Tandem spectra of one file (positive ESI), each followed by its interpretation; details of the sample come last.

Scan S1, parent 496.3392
56.0498 10 C3H6N+
58.0653 6 C3H8N+
60.0811 25 C3H10N+
71.0730 31
86.0964 36 C5H12N+
98.9842 25 H4O4P+
104.1070 100 C5H14NO+
124.9999 10 C2H6O4P+
184.0733 81 C5H15NO4P+
496.3399 56 precursor
Assignment: [M+H]+ of LPC 16:0, C24H50NO7P (rule-based lipid annotation). Branching and the place of the chain on the backbone are not determined. It comes off at 14.7 min.

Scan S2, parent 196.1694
55.0545 20 C4H7+
67.0544 19 C5H7+
69.0700 8 C5H9+
79.0543 6 C6H7+
81.0700 10 C6H9+
84.0444 8 C4H6NO+
91.9236 7
93.0700 3 C7H9+
95.0856 9 C7H11+
196.1697 100 precursor
Assignment: Ion C12H22NO+, likely [M+H]+ of C12H21NO; structure open. It comes off at 14.8 min.
Ranked candidates for C12H21NO [M+H]+: 0.16 5-[(E)-oct-1-enyl]pyrrolidin-2-one, CCCCCCC=CC1CCC(=O)N1; 0.84 other

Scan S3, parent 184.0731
55.0546 100 C4H7+
57.0703 48 C4H9+
57.9350 28
69.0700 59 C5H9+
71.0730 29
86.0964 59 C5H12N+
91.9247 27
98.9843 53 H4O4P+
125.0000 29 C2H6O4P+
184.0735 92 precursor
Assignment: Ion formula C5H15NO4P+; adduct and structure open. May be an in-source fragment. It comes off at 14.8 min.

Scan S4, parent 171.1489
50.0154 4
53.0025 11 C3HO+
55.0546 81 C4H7+
69.0701 11 C5H9+
72.0444 100 C3H6NO+
83.0856 17 C6H11+
89.0709 52 C3H9N2O+
93.0574 20 C6H7N+•
95.0492 5
171.1486 67 precursor
Assignment: Ion C9H19N2O+, likely [M+H]+ of C9H18N2O; structure open. It comes off at 14.8 min.
Ranked candidates for C9H18N2O [M+H]+: 0.29 3-Cyclohexyl-1,1-dimethylurea, CN(C)C(=O)NC1CCCCC1; 0.03 N,N,4,4,6-pentamethyl-5,6-dihydro-1,3-oxazin-2-amine, CC1CC(C)(C)N=C(N(C)C)O1; 0.68 other

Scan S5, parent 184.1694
55.0182 4 C3H3O+
55.0546 24 C4H7+
57.0701 8 C4H9+
57.9351 7
69.0699 14 C5H9+
83.0854 6 C6H11+
86.0965 12 C5H12N+
98.9840 8
125.0000 6
184.1696 100 precursor
Assignment: Ion formula C11H22NO+; adduct and structure open. It comes off at 14.8 min.

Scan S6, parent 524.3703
56.0498 7 C3H6N+
58.0653 6 C3H8N+
60.0810 24 C3H10N+
71.0730 32
86.0964 39 C5H12N+
98.9841 24 H4O4P+
104.1070 100 C5H14NO+
124.9998 12 C2H6O4P+
184.0733 88 C5H15NO4P+
524.3713 46 precursor
Assignment: Lipid: LPC 18:0 (C26H54NO7P, [M+H]+). It comes off at 14.9 min.

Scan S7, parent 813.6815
60.0810 14 C3H10N+
71.0730 6
86.0964 51 C5H12N+
98.9843 6 H4O4P+
104.1070 4
124.9998 37 C2H6O4P+
184.0733 100 C5H15NO4P+
185.0768 6
813.6860 5 precursor
Assignment: SM 42:2;O2, C47H93N2O6P, [M+H]+; sphingomyelin by its class-specific fragments. It comes off at 14.9 min.

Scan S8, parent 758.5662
60.0810 12 C3H10N+
71.0730 8
86.0963 52 C5H12N+
98.9841 7 H4O4P+
104.1067 3
124.9998 34 C2H6O4P+
184.0733 100 C5H15NO4P+
758.5680 5 precursor
Assignment: Level 3: PC 34:2 | C42H80NO8P | [M+H]+. It comes off at 14.9 min.

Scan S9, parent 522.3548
55.0545 15 C4H7+
56.0498 9 C3H6N+
60.0809 30 C3H10N+
71.0730 48
86.0963 49 C5H12N+
98.9842 31 H4O4P+
104.1070 98 C5H14NO+
124.9998 17 C2H6O4P+
184.0734 100 C5H15NO4P+
522.3555 57 precursor
Assignment: [M+H]+ of LPC 18:1, C26H52NO7P (rule-based lipid annotation). It comes off at 14.9 min.

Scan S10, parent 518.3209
56.0497 3
60.0810 13 C3H10N+
71.0730 15
86.0964 23 C5H12N+
104.1069 100 C5H14NO+
146.9815 15 C2H5NaO4P+
313.2727 5 C19H37O3+
459.2480 31 C21H41NaO7P+
460.2514 5
518.3220 49 precursor
Assignment: Lipid LPC 16:0 (C24H50NO7P, [M+Na]+), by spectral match. Belongs to lysophosphatidylcholine. It comes off at 14.9 min.

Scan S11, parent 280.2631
55.0545 100 C4H7+
67.0544 77 C5H7+
69.0699 71 C5H9+
81.0699 82 C6H9+
83.0855 44 C6H11+
95.0856 72 C7H11+
109.1008 31 C8H13+
245.2267 36 C18H29+
263.2371 56 C18H31O+
280.2630 76 precursor
Assignment: Ion formula C18H34NO+; adduct and structure open. It comes off at 14.9 min.

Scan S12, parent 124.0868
54.0342 5 C3H4N+
56.0498 11 C3H6N+
82.0525 97
83.0558 5
83.0604 15 C4H7N2+
124.0869 100 precursor
Assignment: Ion formula C6H10N3+; adduct and structure open. It comes off at 15.0 min.

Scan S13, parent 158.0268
50.0155 48 C4H2+•
51.0233 40 C4H3+
53.0025 4
53.0389 50 C4H5+
58.0656 5
77.0385 15 C6H5+ phenyl
95.0491 100 C6H7O+
96.0527 6
105.0447 19
141.0003 29
Assignment: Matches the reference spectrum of Benzenesulfonamide. Formula C6H7NO2S, ion [M+H]+, structure NS(=O)(=O)c1ccccc1. It comes off at 15.0 min.

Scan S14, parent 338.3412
55.0546 48 C4H7+
57.0702 42 C4H9+
69.0700 55 C5H9+
71.0857 20 C5H11+
81.0699 20 C6H9+
83.0855 35 C6H11+
95.0855 21 C7H11+
97.1011 26 C7H13+
321.3152 18
338.3419 100 precursor
Assignment: [M+H]+ of C22H43NO. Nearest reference: FA 22:1 amide; the fit is partial. It comes off at 15.0 min.

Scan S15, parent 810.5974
60.0810 12 C3H10N+
71.0730 8
86.0964 58 C5H12N+
98.9841 6 H4O4P+
104.1070 3
124.9999 36 C2H6O4P+
184.0733 100 C5H15NO4P+
185.0768 4
810.5978 9 precursor
Assignment: Level 3: PC 38:4 | C46H84NO8P | [M+H]+. It comes off at 15.1 min.

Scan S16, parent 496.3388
56.0498 13 C3H6N+
58.0654 7 C3H8N+
60.0810 31 C3H10N+
71.0730 44
86.0964 46 C5H12N+
98.9841 35 H4O4P+
104.1069 100 C5H14NO+
124.9998 11 C2H6O4P+
184.0733 95 C5H15NO4P+
496.3397 74 precursor
Assignment: lysophosphatidylcholine; LPC 16:0; C24H50NO7P; [M+H]+. It comes off at 15.1 min.

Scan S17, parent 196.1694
55.0546 18 C4H7+
67.0544 14 C5H7+
69.0699 6 C5H9+
70.0651 2 C4H8N+
79.0542 5 C6H7+
81.0699 12 C6H9+
84.0444 7 C4H6NO+
91.9266 2
95.0854 9 C7H11+
196.1696 100 precursor
Assignment: Ion formula C12H22NO+; adduct and structure open. It comes off at 15.1 min.

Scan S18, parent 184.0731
53.0025 21 C3HO+
55.0546 100 C4H7+
57.0702 38 C4H9+
57.9351 30
69.0700 56 C5H9+
71.0730 28
86.0964 60 C5H12N+
98.9840 49 H4O4P+
124.9991 24 C2H6O4P+
184.0735 58 precursor
Assignment: Ion formula C5H15NO4P+; adduct and structure open. May be an in-source fragment. It comes off at 15.2 min.

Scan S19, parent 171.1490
50.0154 7
53.0026 17 C3HO+
55.0545 75 C4H7+
65.0389 10 C5H5+
69.0699 16 C5H9+
72.0444 100 C3H6NO+
83.0855 13 C6H11+
89.0709 56 C3H9N2O+
93.0573 36 C6H7N+•
171.1485 64 precursor
Assignment: Ion C9H19N2O+, likely [M+H]+ of C9H18N2O; structure open. It comes off at 15.2 min.
Ranked candidates for C9H18N2O [M+H]+: 0.29 3-Cyclohexyl-1,1-dimethylurea, CN(C)C(=O)NC1CCCCC1; 0.03 N,N,4,4,6-pentamethyl-5,6-dihydro-1,3-oxazin-2-amine, CC1CC(C)(C)N=C(N(C)C)O1; 0.68 other

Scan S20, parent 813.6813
60.0811 13 C3H10N+
71.0730 6
86.0964 52 C5H12N+
87.0999 3
98.9840 5 H4O4P+
104.1069 3
124.9998 34 C2H6O4P+
184.0733 100 C5H15NO4P+
185.0768 6
813.6819 6 precursor
Assignment: Level 3: SM 42:2;O2 | C47H93N2O6P | [M+H]+. It comes off at 15.3 min.

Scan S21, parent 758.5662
60.0811 12 C3H10N+
71.0730 10
86.0964 50 C5H12N+
98.9842 7 H4O4P+
104.1070 3
124.9998 36 C2H6O4P+
184.0733 100 C5H15NO4P+
185.0767 4
758.5654 5 precursor
Assignment: [M+H]+ of PC 34:2, C42H80NO8P (rule-based lipid annotation). It comes off at 15.3 min.

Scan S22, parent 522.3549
55.0546 6 C4H7+
56.0498 10 C3H6N+
60.0810 34 C3H10N+
71.0730 36
86.0964 45 C5H12N+
98.9841 30 H4O4P+
104.1069 100 C5H14NO+
124.9998 13 C2H6O4P+
184.0733 81 C5H15NO4P+
522.3550 52 precursor
Assignment: [M+H]+ of LPC 18:1, C26H52NO7P (rule-based lipid annotation). It comes off at 15.3 min.

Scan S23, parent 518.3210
60.0811 16 C3H10N+
71.0730 18
86.0965 21 C5H12N+
91.9217 3
104.1070 100 C5H14NO+
105.1103 4
146.9817 18 C2H5NaO4P+
459.2472 27 C21H41NaO7P+
460.2514 4
518.3219 66 precursor
Assignment: C24H50NO7P, seen as [M+Na]+: LPC 16:0. Branching and the place of the chain on the backbone are not determined. It comes off at 15.3 min.

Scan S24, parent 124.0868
53.0389 5 C4H5+
69.0700 21 C5H9+
82.0526 40
83.0604 9 C4H7N2+
91.9228 11
124.0870 100 precursor
Assignment: Ion C6H10N3+, likely [M+H]+ of C6H9N3; structure open. It comes off at 15.3 min.
Ranked candidates for C6H9N3 [M+H]+: 0.15 N-(3H-pyridazin-2-ylmethyl)methanimine, C=NCN1CC=CC=N1; 0.06 cyclopropyl-[(Z)-ethylideneamino]cyanamide, CC=NN(C#N)C1CC1; 0.06 N'-methyl-N-(1H-pyrrol-2-yl)methanimidamide, CN=CNc1ccc[nH]1; 0.04 N-(5-methylpyrazol-1-yl)ethanimine, CC=Nn1nccc1C; 0.69 other

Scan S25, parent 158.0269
50.0155 42 C4H2+•
51.0233 45 C4H3+
53.0026 5
53.0389 64 C4H5+
58.0654 10
77.0386 13 C6H5+ phenyl
95.0491 100 C6H7O+
96.0526 7
105.0447 21
141.0006 26
Assignment: Putatively Benzenesulfonamide (C6H7NO2S, [M+H]+): c1ccccc1S(N)(=O)=O. It comes off at 15.4 min.

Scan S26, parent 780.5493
60.0811 9 C3H10N+
67.0544 4
71.0729 9
86.0964 51 C5H12N+
98.9838 3
124.9998 31 C2H6O4P+
146.9819 5
184.0733 100 C5H15NO4P+
780.5489 15 precursor
Assignment: Ion formula C44H79NO8P+; adduct and structure open. Class: Glycerophospholipids. It comes off at 15.4 min.

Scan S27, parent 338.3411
55.0545 42 C4H7+
57.0702 45 C4H9+
69.0699 46 C5H9+
71.0856 18 C5H11+
81.0699 19 C6H9+
83.0855 32 C6H11+
95.0854 15 C7H11+
97.1013 22 C7H13+
321.3158 17
338.3413 100 precursor
Assignment: Level 3: C22H43NO | [M+H]+ | FA 22:1 amide or isomer. It comes off at 15.4 min.

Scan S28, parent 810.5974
60.0810 12 C3H10N+
71.0730 7
86.0964 55 C5H12N+
98.9840 6 H4O4P+
104.1071 3
124.9998 37 C2H6O4P+
184.0733 100 C5H15NO4P+
185.0771 4
810.5973 8 precursor
Assignment: Fragments are those of a phosphatidylcholine. Mass fits PC 38:4, C46H84NO8P, as [M+H]+. It comes off at 15.5 min.

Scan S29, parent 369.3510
55.0546 34 C4H7+
67.0543 37 C5H7+
79.0544 24 C6H7+
81.0698 45 C6H9+
91.0541 28 C7H7+
95.0855 36 C7H11+
109.1012 25 C8H13+
147.1167 31 C11H15+
161.1323 23 C12H17+
369.3514 100 precursor
Assignment: Ion formula C27H45+; adduct and structure open. Class: Steroids and steroid derivatives. It comes off at 15.5 min.

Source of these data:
Sample origin: Homo sapiens
Acquired on: Q Exactive
Clinical group: first episode psychosis
Material: plasma
Study: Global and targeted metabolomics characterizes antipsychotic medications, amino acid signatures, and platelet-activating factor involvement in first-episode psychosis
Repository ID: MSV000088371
